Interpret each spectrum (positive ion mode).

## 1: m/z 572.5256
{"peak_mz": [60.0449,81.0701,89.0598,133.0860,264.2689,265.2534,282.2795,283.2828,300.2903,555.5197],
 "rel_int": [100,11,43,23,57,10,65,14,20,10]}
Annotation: Likely formula C34H69NO5 ([M+H]+, ion C34H70NO5+). Likely class: Sphingolipids. Estimated probability 0.93. RT = 6.1 min.
Annotated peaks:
- 60.0449: C2H6NO+
- 81.0701: C6H9+
- 264.2689: C18H34N+
- 265.2534: C18H33O+
- 282.2795: C18H36NO+
- 300.2903: C18H38NO2+

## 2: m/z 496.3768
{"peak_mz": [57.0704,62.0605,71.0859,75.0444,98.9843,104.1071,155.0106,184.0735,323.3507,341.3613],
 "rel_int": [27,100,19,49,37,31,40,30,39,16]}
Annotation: Composition C25H55NO6P+; not identified further. Likely class: Glycerophospholipids. Estimated probability 1.00. RT = 6.3 min.
Annotated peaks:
- 57.0704: C4H9+
- 62.0605: C2H8NO+
- 71.0859: C5H11+
- 75.0444: C3H7O2+
- 98.9843: H4O4P+
- 104.1071: C5H14NO+
- 155.0106: C3H8O5P+
- 184.0735: C5H15NO4P+

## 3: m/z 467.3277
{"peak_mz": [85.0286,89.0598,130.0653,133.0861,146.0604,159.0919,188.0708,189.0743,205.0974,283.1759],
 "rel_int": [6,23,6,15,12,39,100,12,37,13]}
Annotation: Level 3: C29H42N2O3 | [M+H]+ | FA 18:2 amide of tryptophan or isomer. (N-acyl amide). RT = 6.3 min.
Annotated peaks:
- 130.0653: C9H8N+
- 146.0604: C9H8NO+
- 159.0919: C10H11N2+
- 188.0708: C11H10NO2+
- 205.0974: C11H13N2O2+

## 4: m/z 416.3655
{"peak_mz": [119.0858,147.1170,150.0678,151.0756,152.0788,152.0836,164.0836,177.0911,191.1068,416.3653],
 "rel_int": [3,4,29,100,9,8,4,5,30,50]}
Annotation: Not annotated. RT = 6.3 min

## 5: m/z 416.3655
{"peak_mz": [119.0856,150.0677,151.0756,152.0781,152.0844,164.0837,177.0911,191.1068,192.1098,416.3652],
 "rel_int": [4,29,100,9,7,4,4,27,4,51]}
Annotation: Not annotated. RT = 6.5 min

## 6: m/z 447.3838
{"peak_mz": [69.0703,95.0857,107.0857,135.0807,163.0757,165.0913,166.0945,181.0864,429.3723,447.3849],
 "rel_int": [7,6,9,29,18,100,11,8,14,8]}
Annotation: Likely formula C29H50O3 ([M+H]+, ion C29H51O3+). Likely class: Prenol lipids. Estimated probability 0.84. RT = 7.1 min.
Structure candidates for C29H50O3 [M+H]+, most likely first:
- 0.50 Tocopherylquinone, CC1=C(C)C(=O)C(CCC(C)(O)CCCC(C)CCCC(C)CCCC(C)C)=C(C)C1=O
- 0.06 CC1=C(C)C(=O)C2(CCC(C)CCCC(C)CCCC(C)CCCC(C)C)OC2(C)C1=O
- 0.06 CC1=C(C)C2=C(CCC(C)(CCCC(C)CCCC(C)CCCC(C)C)O2)C(C)(O)C1=O
- 0.05 Cc1c(O)c(C)c2c(c1CO)OC(C)(CCCC(C)CCCC(C)CCCC(C)C)CC2
- 0.04 CC1=C(C)C(C)(O)C(=O)C2=C1OC(C)(CCCC(C)CCCC(C)CCCC(C)C)CC2
- 0.29 not listed
Annotated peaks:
- 69.0703: C5H9+
- 95.0857: C7H11+
- 107.0857: C8H11+
- 135.0807: C9H11O+
- 163.0757: C10H11O2+
- 165.0913: C10H13O2+
- 181.0864: C10H13O3+
- 429.3723: C29H49O2+ loss of H2O
- 447.3849: C29H51O3+ precursor

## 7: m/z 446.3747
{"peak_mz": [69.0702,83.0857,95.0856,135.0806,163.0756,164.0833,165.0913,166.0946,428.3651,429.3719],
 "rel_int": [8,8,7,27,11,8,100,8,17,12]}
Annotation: C27H48N3O2+ fits the precursor and fragments; [M+H]+ of C27H47N3O2. Structure not assigned. RT = 7.2 min.
Annotated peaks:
- 69.0702: C5H9+
- 83.0857: C6H11+
- 95.0856: C7H11+
- 135.0806: C9H11O+
- 163.0756: C10H11O2+
- 165.0913: C10H13O2+
- 428.3651: C27H46N3O+ loss of H2O
- 429.3719: C27H47N3O+•

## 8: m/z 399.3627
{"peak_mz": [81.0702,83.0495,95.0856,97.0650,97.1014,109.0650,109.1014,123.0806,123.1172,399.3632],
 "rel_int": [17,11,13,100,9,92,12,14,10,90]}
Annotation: Likely formula C28H46O ([M+H]+, ion C28H47O+). Likely class: Steroids and steroid derivatives. Estimated probability 0.93. RT = 7.3 min.
Structure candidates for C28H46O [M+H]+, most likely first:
- 0.30 campest-4-en-3-one, CC(C)C(C)CCC(C)C1CCC2C3CCC4=CC(=O)CCC4(C)C3CCC12C
- 0.07 CCC(C)CCCC(C)C1CCC2C3CCC4=CC(=O)CCC4(C)C3CCC12C
- 0.04 CCC(CCCC1CCC2C3CCC4=CC(=O)CCC4(C)C3CCC12C)C(C)C
- 0.03 CC(C)CCCC(C)C1CCC2C3C(C)CC4=CC(=O)CCC4(C)C3CCC12C
- 0.56 not listed
Annotated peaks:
- 81.0702: C6H9+
- 83.0495: C5H7O+
- 95.0856: C7H11+
- 97.0650: C6H9O+
- 97.1014: C7H13+
- 109.0650: C7H9O+
- 109.1014: C8H13+
- 123.0806: C8H11O+
- 123.1172: C9H15+
- 399.3632: C28H47O+ precursor

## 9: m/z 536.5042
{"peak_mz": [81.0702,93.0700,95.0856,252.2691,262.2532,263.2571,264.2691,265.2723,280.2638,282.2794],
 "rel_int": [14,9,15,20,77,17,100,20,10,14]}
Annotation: [M+H]+ of Cer 34:2;O2, C34H65NO3 (rule-based lipid annotation). Sum composition; the individual chains are not resolved. RT = 7.4 min.
Annotated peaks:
- 81.0702: C6H9+
- 93.0700: C7H9+
- 95.0856: C7H11+
- 252.2691: C17H34N+
- 262.2532: C18H32N+
- 264.2691: C18H34N+
- 280.2638: C18H34NO+
- 282.2794: C18H36NO+

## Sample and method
Source: Mus musculus
MS platform: Q Exactive
Run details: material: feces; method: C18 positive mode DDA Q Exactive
Dataset: Maternal Infant Mouse Antibiotics
